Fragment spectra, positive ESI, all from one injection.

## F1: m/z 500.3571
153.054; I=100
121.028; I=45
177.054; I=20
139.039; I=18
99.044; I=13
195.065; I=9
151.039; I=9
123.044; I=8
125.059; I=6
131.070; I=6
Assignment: C27H50NO7+; most likely C27H46O7 as [M+NH4]+. No structure assigned. tR 509 s.
Fragment ions: m/z 99.044 C5H7O2+; m/z 121.028 C7H5O2+; m/z 123.044 C7H7O2+; m/z 125.059 C7H9O2+; m/z 131.070 C6H11O3+; m/z 139.039 C7H7O3+; m/z 151.039 C8H7O3+; m/z 153.054 C8H9O3+; m/z 177.054 C10H9O3+; m/z 195.065 C10H11O4+

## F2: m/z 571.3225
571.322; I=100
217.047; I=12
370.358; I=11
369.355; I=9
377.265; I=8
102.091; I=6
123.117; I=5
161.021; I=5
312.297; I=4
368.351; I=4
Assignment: C31H48NaO8+; most likely C31H48O8 as [M+Na]+. No structure assigned. tR 493 s.
Fragment ions: m/z 123.117 C9H15+; m/z 161.021 C7H6NaO3+; m/z 217.047 C10H10NaO4+; m/z 377.265 C21H38NaO4+; m/z 571.322 precursor

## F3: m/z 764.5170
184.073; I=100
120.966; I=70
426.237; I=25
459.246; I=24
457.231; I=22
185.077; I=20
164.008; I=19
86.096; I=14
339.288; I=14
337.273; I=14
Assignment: The ion is C41H76NNaO8P+. Likely class: Glycerophospholipids. Another ion of the same compound would help confirm this. tR 513 s.
Fragment ions: m/z 86.096 C5H12N+; m/z 164.008 C2H8NNaO4P+; m/z 337.273 C21H37O3+; m/z 339.288 C21H39O3+; m/z 426.237 C20H38NNaO5P+; m/z 457.231 C21H39NaO7P+; m/z 459.246 C21H41NaO7P+

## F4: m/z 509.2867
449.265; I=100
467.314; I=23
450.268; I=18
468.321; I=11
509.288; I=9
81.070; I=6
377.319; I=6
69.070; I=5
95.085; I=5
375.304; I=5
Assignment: C29H42NaO6+; most likely C29H42O6 as [M+Na]+. No structure assigned. tR 442 s.
Fragment ions: m/z 69.070 C5H9+; m/z 81.070 C6H9+; m/z 95.085 C7H11+; m/z 449.265 C27H38NaO4+ (loss of C2H4O2); m/z 509.288 precursor

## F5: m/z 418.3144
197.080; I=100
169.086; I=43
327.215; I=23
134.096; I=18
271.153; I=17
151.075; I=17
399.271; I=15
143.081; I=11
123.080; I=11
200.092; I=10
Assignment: C22H44NO6+; most likely C22H40O6 as [M+NH4]+. No structure assigned. tR 496 s.
Fragment ions: m/z 123.080 C8H11O+; m/z 151.075 C9H11O2+; m/z 169.086 C9H13O3+; m/z 197.080 C10H13O4+; m/z 200.092 C9H14NO4+

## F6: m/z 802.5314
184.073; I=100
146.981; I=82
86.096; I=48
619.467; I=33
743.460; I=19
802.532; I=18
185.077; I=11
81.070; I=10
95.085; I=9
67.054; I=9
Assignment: The ion is C44H78NNaO8P+. Likely class: Glycerophospholipids. tR 513 s.
Fragment ions: m/z 67.054 C5H7+; m/z 81.070 C6H9+; m/z 86.096 C5H12N+; m/z 95.085 C7H11+; m/z 146.981 C2H5NaO4P+; m/z 743.460 C41H69NaO8P+ (loss of C3H9N); m/z 802.532 precursor

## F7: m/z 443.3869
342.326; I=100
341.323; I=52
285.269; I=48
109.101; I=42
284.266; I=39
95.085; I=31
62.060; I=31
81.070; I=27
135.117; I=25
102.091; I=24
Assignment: The ion is C30H51O2+. tR 440 s.
Fragment ions: m/z 81.070 C6H9+; m/z 95.085 C7H11+; m/z 109.101 C8H13+; m/z 135.117 C10H15+; m/z 342.326 C25H42+•
Structure candidates for C30H50O2 [M+H]+, most likely first: Betulin, C=C(C)C1CCC2(CO)CCC3(C)C(CCC4C5(C)CCC(O)C(C)(C)C5CCC43C)C12 (0.06); Dipterocarpol, CC(C)=CCCC(C)(O)C1CCC2(C)C1CCC1C3(C)CCC(=O)C(C)(C)C3CCC12C (0.05); Cycloart-25-ene-3|A,24-diol, C=C(C)C(O)CCC(C)C1CCC2(C)C3CCC4C(C)(C)C(O)CCC45CC35CCC12C (0.04); none of these (0.85)

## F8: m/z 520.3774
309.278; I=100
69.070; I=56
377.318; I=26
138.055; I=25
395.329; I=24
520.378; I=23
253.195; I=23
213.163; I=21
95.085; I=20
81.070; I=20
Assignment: Level 4: C34H50NO3+. tR 520 s.
Fragment ions: m/z 69.070 C5H9+; m/z 81.070 C6H9+; m/z 95.085 C7H11+; m/z 138.055 C7H8NO2+; m/z 213.163 C16H21+; m/z 253.195 C19H25+; m/z 309.278 C20H37O2+; m/z 395.329 C28H43O+; m/z 520.378 precursor

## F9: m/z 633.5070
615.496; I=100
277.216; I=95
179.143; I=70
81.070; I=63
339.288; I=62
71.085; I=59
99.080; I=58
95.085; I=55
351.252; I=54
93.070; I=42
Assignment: The ion is C39H69O6+. Likely class: Glycerolipids. tR 619 s.
Fragment ions: m/z 71.085 C5H11+; m/z 81.070 C6H9+; m/z 93.070 C7H9+; m/z 95.085 C7H11+; m/z 99.080 C6H11O+; m/z 179.143 C12H19O+; m/z 277.216 C18H29O2+; m/z 339.288 C21H39O3+; m/z 351.252 C21H35O4+; m/z 615.496 C39H67O5+ (loss of H2O)

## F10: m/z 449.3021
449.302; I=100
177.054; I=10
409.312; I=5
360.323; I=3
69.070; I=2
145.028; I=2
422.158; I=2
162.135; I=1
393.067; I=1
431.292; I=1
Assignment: The ion is C28H42NaO3+. Another ion of the same compound would help confirm this. tR 462 s.
Fragment ions: m/z 69.070 C5H9+; m/z 145.028 C9H5O2+; m/z 177.054 C10H9O3+; m/z 431.292 C28H40NaO2+ (loss of H2O); m/z 449.302 precursor

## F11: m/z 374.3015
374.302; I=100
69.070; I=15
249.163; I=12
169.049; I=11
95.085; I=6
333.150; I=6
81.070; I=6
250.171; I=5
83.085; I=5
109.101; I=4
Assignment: The ion is C22H41NNaO2+. Another ion of the same compound would help confirm this. tR 463 s.
Fragment ions: m/z 69.070 C5H9+; m/z 81.070 C6H9+; m/z 83.085 C6H11+; m/z 95.085 C7H11+; m/z 109.101 C8H13+; m/z 374.302 precursor

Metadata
Sample origin: Alternaria
Acquired on: Q Exactive
Study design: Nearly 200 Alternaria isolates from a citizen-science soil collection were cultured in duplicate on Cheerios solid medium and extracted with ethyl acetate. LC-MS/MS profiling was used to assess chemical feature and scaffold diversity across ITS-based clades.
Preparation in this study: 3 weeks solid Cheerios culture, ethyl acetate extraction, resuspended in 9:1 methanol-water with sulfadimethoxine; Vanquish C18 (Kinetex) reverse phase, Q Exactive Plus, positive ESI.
Extract: ethyl acetate
Material: fungal culture extract
Method: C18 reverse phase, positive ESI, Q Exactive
Time: 3 weeks
Data set: Chemical and Genetic Fungal Diversity
